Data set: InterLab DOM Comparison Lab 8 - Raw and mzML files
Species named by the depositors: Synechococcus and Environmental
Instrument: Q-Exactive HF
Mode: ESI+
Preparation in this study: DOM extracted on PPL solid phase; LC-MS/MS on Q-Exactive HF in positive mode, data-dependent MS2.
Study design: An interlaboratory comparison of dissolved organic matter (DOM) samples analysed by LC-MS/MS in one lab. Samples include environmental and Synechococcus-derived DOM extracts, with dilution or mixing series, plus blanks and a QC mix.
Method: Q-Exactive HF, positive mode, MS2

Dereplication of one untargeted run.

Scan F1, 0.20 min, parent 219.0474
219.047|10000 [C12H11O2S+ (precursor)]
201.091|901
177.967|1543
173.096|930
172.952|1292
159.080|693 [C11H11O+ (COS lost)]
141.000|8921 [C6H5O2S+ (C6H6 lost)]
105.045|1299
95.050|5684 [C6H7O+ (C6H4OS lost)]
53.039|1375 [C4H5+ (C8H6O2S lost)]
Diphenylsulfone, O=S(=O)(c1ccccc1)c1ccccc1 or a close isomer (C12H10O2S, [M+H]+). Class: Benzene and substituted derivatives.
Candidates for C12H10O2S [M+H]+, with the chance of each: Diphenylsulfone, O=S(=O)(c1ccccc1)c1ccccc1: 46%; none of these: 54%

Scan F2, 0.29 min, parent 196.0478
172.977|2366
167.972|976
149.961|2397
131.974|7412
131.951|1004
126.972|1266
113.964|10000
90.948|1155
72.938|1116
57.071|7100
Unassigned.

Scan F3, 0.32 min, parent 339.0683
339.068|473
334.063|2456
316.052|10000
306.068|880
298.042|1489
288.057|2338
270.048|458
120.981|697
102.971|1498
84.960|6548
Unknown.

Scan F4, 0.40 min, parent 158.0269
141.000|7612 [C6H5O2S+ (NH3 lost)]
125.003|4048
106.992|1598
105.045|2832
97.008|901
95.050|10000 [C6H7O+ (HNOS lost)]
81.034|238
78.998|188
77.039|966 [C6H5+ (H3NO2S lost)]
53.039|823 [C4H5+ (C2H3NO2S lost)]
Composition C6H8NO2S+; not identified further.

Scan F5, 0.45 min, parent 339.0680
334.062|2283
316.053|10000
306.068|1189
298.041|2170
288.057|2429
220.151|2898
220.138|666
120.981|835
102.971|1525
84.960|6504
No annotation.

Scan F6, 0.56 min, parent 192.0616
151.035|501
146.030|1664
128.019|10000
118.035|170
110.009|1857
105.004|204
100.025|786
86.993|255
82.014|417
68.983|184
Unassigned.

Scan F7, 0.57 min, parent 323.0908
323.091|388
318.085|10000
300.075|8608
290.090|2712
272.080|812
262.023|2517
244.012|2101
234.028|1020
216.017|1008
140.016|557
Not annotated.

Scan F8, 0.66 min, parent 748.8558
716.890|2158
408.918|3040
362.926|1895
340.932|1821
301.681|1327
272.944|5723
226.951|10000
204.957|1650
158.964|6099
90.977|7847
Not annotated.

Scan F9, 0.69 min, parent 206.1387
206.139|10000 [C9H20NO4+ (precursor)]
188.128|1907 [C9H18NO3+ (H2O lost)]
188.092|562
174.112|3652 [C8H16NO3+ (CH4O lost)]
170.081|557
156.102|925 [C8H14NO2+ (CH6O2 lost)]
132.102|592 [C6H14NO2+ (C3H6O2 lost)]
116.071|753 [C5H10NO2+ (C4H10O2 lost)]
112.076|718 [C6H10NO+ (C3H10O3 lost)]
88.076|1100 [C4H10NO+ (C5H10O3 lost)]
C9H20NO4+; most likely C9H19NO4 as [M+H]+. No structure assigned.
Candidates for C9H19NO4 [M+H]+, with the chance of each: 4-(dimethylamino)-2-methoxy-6-methyloxane-3,5-diol, COC1OC(C)C(O)C(N(C)C)C1O: 17%; none of these: 83%

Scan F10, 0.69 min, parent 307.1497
307.149|10000 [C12H23N2O7+ (precursor)]
289.139|2749 [C12H21N2O6+ (H2O lost)]
271.129|1454 [C12H19N2O5+ (2 H2O lost)]
253.118|2505 [C12H17N2O4+ (3 H2O lost)]
235.108|2130 [C12H15N2O3+ (H8O4 lost)]
212.092|616 [C10H14NO4+ (C2H9NO3 lost)]
194.081|1120 [C10H12NO3+ (C2H11NO4 lost)]
193.097|1331 [C10H13N2O2+ (C2H10O5 lost)]
152.071|731 [C8H10NO2+ (C4H13NO5 lost)]
125.071|602 [C6H9N2O+ (C6H14O6 lost)]
C12H23N2O7+; most likely C12H22N2O7 as [M+H]+. No structure assigned.

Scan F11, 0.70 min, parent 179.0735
179.073|2759 [C7H15O3S+ (precursor)]
147.084|4277
117.055|10000 [C5H9O3+ (C2H6S lost)]
105.074|1226 [C5H13S+ (C2H2O3 lost)]
104.071|1018
85.048|1014
84.045|990
75.045|2998 [C3H7O2+ (C4H8OS lost)]
60.045|1747
55.055|929 [C4H7+ (C3H8O3S lost)]
C7H15O3S+; most likely C7H15O3S as [M]+. No structure assigned.

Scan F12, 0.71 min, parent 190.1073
190.107|10000 [C8H16NO4+ (precursor)]
172.097|4377 [C8H14NO3+ (H2O lost)]
158.118|2339
154.086|1224 [C8H12NO2+ (2 H2O lost)]
144.102|1705 [C7H14NO2+ (CH2O2 lost)]
131.070|2532 [C6H11O3+ (C2H5NO lost)]
128.071|1284 [C6H10NO2+ (C2H6O2 lost)]
112.076|1786 [C6H10NO+ (C2H6O3 lost)]
98.060|1560 [C5H8NO+ (C3H8O3 lost)]
84.045|1384 [C4H6NO+ (C4H10O3 lost)]
Composition C8H16NO4+; not identified further.
